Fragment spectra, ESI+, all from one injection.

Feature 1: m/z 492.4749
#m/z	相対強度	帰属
228.2322	100	C14H30NO+
247.2420	10	C18H31+
256.2635	8	C16H34NO+
265.2526	12	C18H33O+
282.2791	33	C18H36NO+
Which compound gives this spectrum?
Ion C32H62NO2+, likely [M+H]+ of C32H61NO2; structure open. Likely class: Fatty Acyls. It comes off at 3593 s.
Ranked candidates for C32H61NO2 [M+H]+: CCCCCCCCC=CCCCCCCCC(=O)NC(=O)CCCCCCCCCCCCC (in silico) (20%); something else (80%)

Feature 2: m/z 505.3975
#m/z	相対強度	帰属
248.2228	7
270.3364	5
289.3044	4
391.4200	4
417.4568	5
432.4875	4
434.4482	5
445.3178	13	C27H43NO4+•
446.2480	5
447.3319	8
459.3494	6
463.3345	4
469.3904	6
487.3894	100	C30H51N2O3+ (H2O lost)
488.3731	58	C30H50NO4+ (NH3 lost)
489.2923	5
497.5129	5
Annotation?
Ion formula C30H53N2O4+; adduct and structure open. It comes off at 3074 s.

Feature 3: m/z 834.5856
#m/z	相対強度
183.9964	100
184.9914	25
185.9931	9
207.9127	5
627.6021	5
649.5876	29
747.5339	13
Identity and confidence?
Unknown. It comes off at 3151 s.

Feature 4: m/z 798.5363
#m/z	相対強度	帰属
120.9659	11
145.9976	6	C2H6NNaO3P+
164.0082	31	C2H8NNaO4P+
184.0730	86
185.0767	16
186.0775	6
307.2991	8	C21H39O+
487.2210	15	C25H37NaO6P+
635.5393	8	C43H71O3+
657.5206	48	C43H70NaO3+
675.5309	6
755.4969	100	C43H73NaO7P+ (C2H5N lost)
798.5386	22	C45H78NNaO7P+ precursor
Best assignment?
Ion formula C45H78NNaO7P+; adduct and structure open. Likely class: Glycerophospholipids. It comes off at 3468 s.

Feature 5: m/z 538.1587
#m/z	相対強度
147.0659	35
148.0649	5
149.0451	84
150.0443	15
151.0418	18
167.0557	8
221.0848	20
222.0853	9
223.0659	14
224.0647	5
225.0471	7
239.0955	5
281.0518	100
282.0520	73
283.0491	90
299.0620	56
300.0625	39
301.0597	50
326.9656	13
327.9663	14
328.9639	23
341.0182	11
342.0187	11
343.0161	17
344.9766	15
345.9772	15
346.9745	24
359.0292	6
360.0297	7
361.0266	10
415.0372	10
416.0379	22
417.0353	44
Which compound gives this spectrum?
No annotation. It comes off at 3335 s.

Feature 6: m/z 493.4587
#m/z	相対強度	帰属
95.0851	96	C7H11+
97.1008	100	C7H13+
107.0853	8	C8H11+
109.1009	78	C8H13+
111.1165	63	C8H15+
121.1010	21	C9H13+
123.1166	49	C9H15+
125.0959	9	C8H13O+
125.1324	16	C9H17+
127.1116	7	C8H15O+
133.1011	7	C10H13+
135.1166	21	C10H15+
137.1323	26	C10H17+
139.1116	11	C9H15O+
141.1273	12	C9H17O+
147.1166	7	C11H15+
149.1323	20	C11H17+
151.1479	13	C11H19+
153.1272	9	C10H17O+
155.1430	8	C10H19O+
161.1323	7	C12H17+
163.1479	12	C12H19+
165.1636	9	C12H21+
167.1428	6	C11H19O+
169.1582	7	C11H21O+
175.1478	7	C13H19+
177.1634	8	C13H21+
179.1793	7	C13H23+
183.1739	7	C12H23O+
197.1902	7	C13H25O+
375.3975	15	C27H51+
385.3824	10
393.4083	11	C27H53O+
403.3930	24	C28H51O+ (C4H10O2 lost)
421.4023	7	C28H53O2+ (C4H8O lost)
493.4638	7	C32H61O3+ precursor
What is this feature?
Tentative composition C32H61O3+. This ion alone may not settle the call. It comes off at 3055 s.

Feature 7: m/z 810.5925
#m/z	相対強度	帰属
95.0852	5	C7H11+
146.9817	100	C2H5NaO4P+
184.0731	48
467.2528	5	C23H41NaO6P+
605.5502	28	C39H73O4+
606.5530	7
627.5317	18
628.5352	5
Which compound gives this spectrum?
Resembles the [M+Na]+ spectrum of PC 34:1 (m/z 782.5670); the precursor differs by +C2H4. So [M+Na]+ of C44H86NO8P. Most simply C2H4 more (chain two carbons longer, or two methyls), position undetermined. The formula is firmer than the structure. It comes off at 3505 s.

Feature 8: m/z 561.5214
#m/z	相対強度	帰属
93.0695	19	C7H9+
95.0851	44	C7H11+
97.0644	24	C6H9O+
97.1007	21	C7H13+
107.0851	21	C8H11+
109.1009	30	C8H13+
111.1164	10	C8H15+
121.1010	37	C9H13+
123.1165	13	C9H15+
135.1167	30	C10H15+
149.1323	11	C11H17+
265.2523	6	C18H33O+
279.2677	100	C19H35O+
543.5120	8	C37H67O2+ (H2O lost)
Identity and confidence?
Tentative composition C37H69O3+. It comes off at 3465 s.

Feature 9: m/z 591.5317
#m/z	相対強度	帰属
93.0695	3	C7H9+
95.0851	31	C7H11+
97.1008	17	C7H13+
107.0852	4	C8H11+
109.1009	23	C8H13+
111.1165	10	C8H15+
121.1010	13	C9H13+
123.1166	12	C9H15+
125.1324	2	C9H17+
135.1166	14	C10H15+
137.1322	6	C10H17+
149.1324	7	C11H17+
151.1480	4	C11H19+
153.1275	2	C10H17O+
163.1480	3	C12H19+
165.1633	3	C12H21+
177.1637	1	C13H21+
233.2257	2	C17H29+
235.2422	2	C17H31+
247.2419	5	C18H31+
251.2365	6	C17H31O+
253.2521	6	C17H33O+
265.2523	12	C18H33O+
267.2670	2	C18H35O+
591.5329	100	C38H71O4+ precursor
Identity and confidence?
Ion formula C38H71O4+; adduct and structure open. Likely class: Glycerolipids. It comes off at 3074 s.

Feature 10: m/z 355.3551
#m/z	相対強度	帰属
95.0852	13	C7H11+
97.0644	6	C6H9O+
97.1009	18	C7H13+
101.0595	7	C5H9O2+
103.0751	36	C5H11O2+
107.0853	5	C8H11+
109.1009	10	C8H13+
111.0803	6	C7H11O+
111.1166	7	C8H15+
115.0752	6	C6H11O2+
117.0909	15	C6H13O2+
121.1011	12	C9H13+
123.1166	6	C9H15+
125.0960	12	C8H13O+
131.1066	9	C7H15O2+
135.1168	16	C10H15+
139.1118	14	C9H15O+
145.1223	7	C8H17O2+
149.1324	13	C11H17+
153.1274	10	C10H17O+
159.1378	7	C9H19O2+
163.1481	10	C12H19+
167.1429	9	C11H19O+
173.1536	9	C10H21O2+
177.1635	6	C13H21+
181.1587	6	C12H21O+
187.1690	8	C11H23O2+
195.1744	5	C13H23O+
201.1846	10	C12H25O2+
215.2001	10	C13H27O2+
229.2161	11	C14H29O2+
243.2317	10	C15H31O2+
257.2473	9	C16H33O2+ (C7H14 lost)
271.2626	8	C17H35O2+ (C6H12 lost)
285.2787	7	C18H37O2+ (C5H10 lost)
355.3566	100	C23H47O2+ precursor
What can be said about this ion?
Ion formula C23H47O2+; adduct and structure open. Likely class: Fatty Acyls. It comes off at 3392 s.

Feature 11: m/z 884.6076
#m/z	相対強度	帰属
129.0581	5
143.8288	4
172.8166	5
184.0730	100	C5H15NO4P+
217.0078	5
310.0031	27
359.4154	5
478.3278	23	C24H49NO6P+
492.8911	5
502.3302	40
503.3210	7
517.8662	5
554.5073	5
628.2670	12
686.3271	6
710.8691	5
824.4835	15
879.6914	5
What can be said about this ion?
Lipid: PC 44:9 (C52H86NO8P, [M+H]+). It comes off at 3179 s.

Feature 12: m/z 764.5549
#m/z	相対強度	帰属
91.0538	5	C7H7+
93.0695	6	C7H9+
95.0852	6	C7H11+
107.0852	5	C8H11+
119.0853	6	C9H11+
121.1010	5	C9H13+
131.0854	5	C10H11+
133.1011	5	C10H13+
184.0731	29	C5H15NO4P+
185.0768	8
186.0776	6
280.2996	10	C19H38N+
361.2734	17	C23H37O3+
378.2766	19	C19H41NO4P+
387.2890	100	C25H39O3+
404.2918	7	C21H43NO4P+
Identity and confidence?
Ion formula C44H79NO7P+; adduct and structure open. Likely class: Glycerophospholipids. It comes off at 3424 s.

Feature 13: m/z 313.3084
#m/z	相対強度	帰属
95.0851	15	C7H11+
97.0643	6	C6H9O+
97.1007	16	C7H13+
101.0594	7	C5H9O2+
103.0749	41	C5H11O2+
107.0851	8	C8H11+
109.1009	11	C8H13+
111.0804	6	C7H11O+
111.1167	6	C8H15+
117.0908	19	C6H13O2+
121.1010	13	C9H13+
123.1168	4	C9H15+
125.0959	12	C8H13O+
131.1065	9	C7H15O2+
135.1166	15	C10H15+
139.1117	12	C9H15O+
145.1221	7	C8H17O2+
149.1321	13	C11H17+
153.1272	10	C10H17O+
159.1376	8	C9H19O2+
163.1481	10	C12H19+
167.1427	7	C11H19O+
173.1532	10	C10H21O2+
177.1632	7
181.1580	4
187.1688	10	C11H23O2+
191.1799	4
201.1847	15	C12H25O2+
215.1998	14	C13H27O2+ (C7H14 lost)
229.2162	10	C14H29O2+ (C6H12 lost)
243.2314	10	C15H31O2+ (C5H10 lost)
257.2468	7	C16H33O2+ (C4H8 lost)
271.1658	7
293.2839	4
294.3145	6
313.3062	100	C20H41O2+ precursor
Which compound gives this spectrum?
Ion C20H41O2+, likely [M+H]+ of C20H40O2; structure open. Likely class: Fatty Acyls. It comes off at 2964 s.
Ranked candidates for C20H40O2 [M+H]+: Methyl nonadecanoate, CCCCCCCCCCCCCCCCCCC(=O)OC (27%); something else (73%)

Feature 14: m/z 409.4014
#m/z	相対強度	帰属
95.0851	35	C7H11+
97.1008	24	C7H13+
103.0750	9	C5H11O2+
109.1009	27	C8H13+
111.1165	13	C8H15+
117.0908	4	C6H13O2+
121.1010	6	C9H13+
123.1165	17	C9H15+
125.0960	6	C8H13O+
125.1322	6	C9H17+
135.1166	8	C10H15+
137.1323	8	C10H17+
139.1116	8	C9H15O+
149.1325	7	C11H17+
153.1273	6	C10H17O+
163.1480	6	C12H19+
167.1427	4	C11H19O+
177.1631	4	C13H21+
181.1583	4	C12H21O+
215.2004	4	C13H27O2+
229.2159	4	C14H29O2+
243.2319	4	C15H31O2+
257.2470	4	C16H33O2+
319.3355	4	C23H43+ (C4H10O2 lost)
337.3453	4	C23H45O+ (C4H8O lost)
355.3566	100	C23H47O2+ (C4H6 lost)
409.4030	78	C27H53O2+ precursor
Identity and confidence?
Best formula C27H52O2 as [M+H]+; not identified further. It comes off at 3391 s.

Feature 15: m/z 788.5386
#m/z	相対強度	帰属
95.0851	7	C7H11+
109.1009	6	C8H13+
146.9816	12
184.0730	100	C5H15NO4P+
341.3040	4	C21H41O3+
603.5333	61	C39H71O4+
605.5092	5
690.4584	26	C40H67O7P+•
Identity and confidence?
Ion C42H79NO10P+, likely [M+H]+ of C42H78NO10P; structure open. Likely class: Glycerophospholipids. It comes off at 3130 s.

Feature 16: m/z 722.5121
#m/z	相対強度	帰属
91.0538	11	C7H7+
93.0695	9	C7H9+
95.0852	8	C7H11+
105.0696	7	C8H9+
107.0852	6	C8H11+
117.0697	6	C9H9+
119.0853	10	C9H11+
121.1010	5	C9H13+
124.9997	6	C2H6O4P+
129.0545	7	C6H9O3+
131.0854	10	C10H11+
133.1010	6	C10H13+
145.1011	6	C11H13+
159.1167	5	C12H15+
184.0731	100	C5H15NO4P+
185.0767	22
186.0775	7
266.2838	21	C18H36N+
359.2578	12	C23H35O3+
364.2608	11	C18H39NO4P+
Best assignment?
Ion formula C41H73NO7P+; adduct and structure open. Likely class: Glycerophospholipids. It comes off at 3188 s.

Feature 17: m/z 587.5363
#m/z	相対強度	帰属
91.0538	21	C7H7+
93.0695	46	C7H9+
95.0487	7	C6H7O+
95.0851	100	C7H11+
97.0643	29	C6H9O+
97.1008	35	C7H13+
105.0695	22	C8H9+
107.0851	36	C8H11+
109.1009	68	C8H13+
111.0802	5	C7H11O+
111.1168	13	C8H15+
119.0853	32	C9H11+
121.1010	63	C9H13+
123.0802	12	C8H11O+
123.1167	30	C9H15+
125.1320	5	C9H17+
133.1009	31	C10H13+
135.1166	51	C10H15+
137.0960	14	C9H13O+
137.1321	12	C10H17+
147.1165	19	C11H15+
149.1324	23	C11H17+
151.1483	5	C11H19+
161.1322	13	C12H17+
163.1477	9	C12H19+
175.1479	7	C13H19+
177.1637	7	C13H21+
191.1789	5	C14H23+
247.2408	7	C18H31+
265.2521	5	C18H33O+
287.2712	6
304.2604	6
305.2831	22	C21H37O+
306.2802	5
569.5286	18	C39H69O2+ (H2O lost)
587.5416	88	C39H71O3+ precursor
What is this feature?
Tentative composition C39H71O3+. It comes off at 3487 s.

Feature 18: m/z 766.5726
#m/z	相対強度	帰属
91.0539	14	C7H7+
93.0695	14	C7H9+
95.0852	17	C7H11+
97.0645	6	C6H9O+
105.0696	12	C8H9+
107.0852	12	C8H11+
109.1010	10	C8H13+
117.0698	8	C9H9+
119.0853	20	C9H11+
121.1011	16	C9H13+
129.0545	14	C6H9O3+
131.0854	10	C10H11+
133.1010	14	C10H13+
135.1167	9	C10H15+
145.1014	6	C11H13+
146.9817	27
147.1167	9	C11H15+
157.1011	7	C12H13+
161.1324	6	C12H17+
171.1168	7	C13H15+
175.1480	5	C13H19+
184.0732	76	C5H15NO4P+
185.1324	5	C14H17+
203.1793	24	C15H23+
269.2263	9	C20H29+
279.2681	9	C19H35O+
280.2998	6	C19H38N+
308.3308	34	C21H42N+
361.2735	100	C23H37O3+
375.2887	10	C24H39O3+
378.2766	7	C19H41NO4P+
389.3044	40	C25H41O3+
406.3077	46	C21H45NO4P+
561.5231	5	C37H69O3+
668.4741	27	C38H69O7P+•
707.4979	17	C41H72O7P+ (C3H9N lost)
Which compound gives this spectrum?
Ion formula C44H81NO7P+; adduct and structure open. Likely class: Glycerophospholipids. It comes off at 3552 s.

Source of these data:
Organism: Homo sapiens
Mass spectrometer: LTQ Orbitrap Velos
Preparation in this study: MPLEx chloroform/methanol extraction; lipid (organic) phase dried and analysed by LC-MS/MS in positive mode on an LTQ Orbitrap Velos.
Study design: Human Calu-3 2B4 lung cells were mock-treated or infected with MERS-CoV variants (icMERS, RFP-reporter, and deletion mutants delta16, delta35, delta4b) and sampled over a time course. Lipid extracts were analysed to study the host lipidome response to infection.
This injection: treatment: MERS-CoV expressing RFP infection; method: lipidomics, positive mode; time: 7 hours; material: Calu-3 2B4 cells
Dataset: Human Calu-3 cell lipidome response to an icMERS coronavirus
